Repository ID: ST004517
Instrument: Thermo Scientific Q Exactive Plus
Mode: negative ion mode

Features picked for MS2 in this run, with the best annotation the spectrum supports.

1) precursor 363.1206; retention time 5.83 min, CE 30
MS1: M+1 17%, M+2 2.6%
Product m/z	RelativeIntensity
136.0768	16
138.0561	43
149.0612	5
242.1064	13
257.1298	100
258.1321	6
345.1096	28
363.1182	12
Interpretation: Best ion formula, uncertain: C17H19N2O7-. (p = 0.57).
Assigned peaks: 136.0768 = C8H10NO-; 138.0561 = C7H8NO2-; 149.0612 = C9H9O2-; 242.1064 = C14H14N2O2-•; 257.1298 = C15H17N2O2- (C2H2O5 lost); 345.1096 = C17H17N2O6- (H2O lost); 363.1182 = precursor

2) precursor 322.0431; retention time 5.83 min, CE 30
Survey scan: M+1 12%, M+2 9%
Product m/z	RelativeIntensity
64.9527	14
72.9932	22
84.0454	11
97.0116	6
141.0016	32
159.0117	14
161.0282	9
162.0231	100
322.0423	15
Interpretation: Best ion formula, uncertain: C11H16NO6S2-. (p = 0.51).
Assigned peaks: 64.9527 = HS2-; 72.9932 = C2HO3-; 84.0454 = C4H6NO-; 97.0116 = C5H5S-; 141.0016 = C6H5O2S- (C5H11NO4S lost); 159.0117 = C6H7O3S- (C5H9NO3S lost); 161.0282 = C6H9O3S- (C5H7NO3S lost); 162.0231 = C5H8NO3S- (C6H8O3S lost); 322.0423 = precursor
Possible structures for C11H17NO6S2 [M-H]- (probability): O=COCC(=O)NCCSSCCCC(=O)CC(=O)O (0.29); other (0.71)

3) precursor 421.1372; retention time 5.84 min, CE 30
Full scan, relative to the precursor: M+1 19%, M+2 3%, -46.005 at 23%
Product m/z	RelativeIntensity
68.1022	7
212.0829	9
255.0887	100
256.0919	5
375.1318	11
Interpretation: The ion is C18H21N4O8-. Class: Pteridines and derivatives. (p = 1.00).
Assigned peaks: 212.0829 = C12H10N3O-; 255.0887 = C13H11N4O2- (C5H10O6 lost); 375.1318 = C17H19N4O6- (CH2O2 lost)
